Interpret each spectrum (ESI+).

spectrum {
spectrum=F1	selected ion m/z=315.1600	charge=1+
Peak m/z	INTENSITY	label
99.044	0.035
105.070	0.029	C8H9+
107.049	1.000	C7H7O+
108.052	0.027
121.065	0.028	C8H9O+
133.065	0.650	C9H9O+
177.091	0.034
181.050	0.111
191.107	0.056
219.102	0.033
}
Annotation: [M+H]+ of C19H22O4. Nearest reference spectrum Platyphyllonol, O=C(CCc1ccc(O)cc1)CC(O)CCc1ccc(O)cc1; the fit is partial, so an isomer is as likely. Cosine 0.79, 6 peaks. It comes off at 2.9 min.

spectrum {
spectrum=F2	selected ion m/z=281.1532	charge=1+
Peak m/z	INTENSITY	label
183.081	0.050	C13H11O+ (C6H10O lost)
197.060	0.280	C13H9O2+ (C6H12 lost)
199.075	0.137	C13H11O2+ (C6H10 lost)
211.076	1.000	C14H11O2+ (C5H10 lost)
212.079	0.056
213.091	0.054	C14H13O2+ (C5H8 lost)
225.091	0.294	C15H13O2+ (C4H8 lost)
239.107	0.092	C16H15O2+ (C3H6 lost)
263.145	0.037
281.153	0.538	C19H21O2+ precursor
}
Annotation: Ion formula C19H21O2+; adduct and structure open. It comes off at 3.3 min.

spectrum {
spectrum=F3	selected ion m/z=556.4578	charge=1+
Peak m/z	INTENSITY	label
59.050	0.130	C3H7O+
81.070	0.547	C6H9+
87.044	1.000	C4H7O2+
101.060	0.194	C5H9O2+
149.096	0.242	C10H13O+
163.112	0.135	C11H15O+
167.107	0.416	C10H15O2+
191.107	0.301	C12H15O2+
209.117	0.865	C12H17O3+
227.128	0.168	C12H19O4+
}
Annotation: Ion C32H62NO6+, likely [M+NH4]+ of C32H58O6; structure open. It comes off at 6.3 min.

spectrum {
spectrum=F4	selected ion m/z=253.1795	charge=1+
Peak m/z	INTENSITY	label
69.070	0.673	C5H9+
71.086	0.677	C5H11+
81.070	0.789	C6H9+
95.086	1.000	C7H11+
99.081	0.568	C6H11O+
109.101	0.648	C8H13+
119.086	0.529	C9H11+
121.101	0.505
133.101	0.504
235.169	0.518	C15H23O2+ (H2O lost)
}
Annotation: Level 3: related to FA 18:3;O, with -C3H6 (-42.0470 Da). Likely C15H24O3, observed as [M+H]+. The formula is firmer than the structure. It comes off at 4.5 min.

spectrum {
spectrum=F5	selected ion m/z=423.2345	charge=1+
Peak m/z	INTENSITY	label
93.070	0.081	C7H9+
95.086	0.096	C7H11+
99.044	0.119	C5H7O2+
107.086	0.117	C8H11+
109.065	0.104	C7H9O+
123.042	0.097	C5H8NaO2+
125.096	0.130
211.094	0.264	C9H16NaO4+
235.131	0.713	C12H20NaO3+
423.236	1.000	C21H36NaO7+ precursor
}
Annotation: Ion C21H36NaO7+, likely [M+Na]+ of C21H36O7; structure open. It comes off at 4.0 min.

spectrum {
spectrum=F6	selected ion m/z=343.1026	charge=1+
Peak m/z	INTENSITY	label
81.034	0.063	C5H5O+
95.049	0.054	C6H7O+
99.044	0.109	C5H7O2+
111.080	0.084	C7H11O+
127.075	0.051	C7H11O2+
140.047	0.065
155.070	0.059	C8H11O3+
181.050	1.000	C9H9O4+
289.180	0.057
307.190	0.106
}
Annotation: Ion formula C15H19O9+; adduct and structure open. It comes off at 2.9 min.

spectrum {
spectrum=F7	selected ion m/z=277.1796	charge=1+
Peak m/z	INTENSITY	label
81.070	0.619	C6H9+
93.070	0.608	C7H9+
95.086	0.988	C7H11+
107.086	0.693	C8H11+
121.101	1.000
123.080	0.582
125.096	0.699
143.107	0.748
149.096	0.571	C10H13O+
277.180	0.895	C17H25O3+ precursor
}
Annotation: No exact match. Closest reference: 2-Methyl-6-methylidene-9-propan-2-yl-11-oxatricyclo[6.2.1.01,5]undecan-8-ol, C=C1CC2(O)OC3(CC2C(C)C)C(C)CCC13 ([M+H-H2O]+ 219.1743), shifted by +58.0055 (+C2H2O2). Ion formula C17H25O3+. The formula is firmer than the structure. It comes off at 3.2 min.

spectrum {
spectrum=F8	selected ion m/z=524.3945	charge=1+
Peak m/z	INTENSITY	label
81.070	0.325	C6H9+
95.086	0.302	C7H11+
99.044	0.308	C5H7O2+
109.101	0.215	C8H13+
121.101	0.184
133.101	0.177
135.117	0.203	C10H15+
183.138	0.506	C11H19O2+
279.232	1.000	C18H31O2+
297.242	0.222	C18H33O3+
}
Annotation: Ion formula probably C30H54NO6+. This ion alone may not settle the call. It comes off at 5.6 min.

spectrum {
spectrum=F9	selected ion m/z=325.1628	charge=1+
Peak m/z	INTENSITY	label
70.066	0.009
105.034	0.021	C7H5O+
112.087	0.006
181.050	0.043
185.081	0.022	C9H13O4+
257.069	0.008
267.120	0.007	C12H20NaO5+ (C3H6O lost)
307.116	0.014
307.151	0.105	C15H24NaO5+ (H2O lost)
325.162	1.000	C15H26NaO6+ precursor
}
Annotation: Ion C15H26NaO6+, likely [M+Na]+ of C15H26O6; structure open. It comes off at 1.6 min.

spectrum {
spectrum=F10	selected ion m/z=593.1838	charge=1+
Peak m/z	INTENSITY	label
137.060	0.041	C8H9O2+
189.053	0.231	C9H10NaO3+
250.081	0.238	C11H15NaO5+•
251.089	0.189	C11H16NaO5+
307.114	0.059	C14H20NaO6+
307.151	0.076	C15H24NaO5+
309.130	0.100	C14H22NaO6+
309.167	0.036	C15H26NaO5+
365.085	0.085
593.184	1.000	C26H34NaO14+ precursor
}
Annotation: Ion C26H34NaO14+, likely [M+Na]+ of C26H34O14; structure open. It comes off at 2.2 min.
Ranked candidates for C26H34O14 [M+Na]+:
  COc1cc(C(=O)OCC2OC(Oc3c(OC)cc(CC(O)CO)cc3OC)C(O)C(O)C2O)cc(OC)c1O (in silico), p=0.19
  not listed, p=0.81

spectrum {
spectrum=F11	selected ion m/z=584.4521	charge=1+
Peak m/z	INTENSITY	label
81.070	0.271	C6H9+
95.086	0.230	C7H11+
111.080	0.299	C7H11O+
125.096	0.277
139.076	0.260	C8H11O2+
149.096	0.940	C10H13O+
167.107	1.000	C10H15O2+
195.102	0.706	C11H15O3+
275.164	0.551	C17H23O3+
293.175	0.997	C17H25O4+
}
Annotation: Ion formula probably C33H62NO7+. It comes off at 6.2 min.

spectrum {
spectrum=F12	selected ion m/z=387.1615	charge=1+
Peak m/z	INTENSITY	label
105.034	0.010	C7H5O+
121.101	0.007
123.044	0.012	C7H7O2+
140.069	0.009
203.052	0.126	C6H12NaO6+
207.099	0.113	C10H16NaO3+
225.109	0.010	C10H18NaO4+
273.975	0.008
372.423	0.007
387.163	1.000	C16H28NaO9+ precursor
}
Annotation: Ion C16H28NaO9+, likely [M+Na]+ of C16H28O9; structure open. It comes off at 1.6 min.

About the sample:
Organism: Homo sapiens
MS platform: Q Exactive
Sample metadata: method: C18 positive ESI, Q Exactive; clinical group: healthy; material: vagina; extract: ethanol-water (9:1)
Dataset: Amerindians UrbanizationGradient
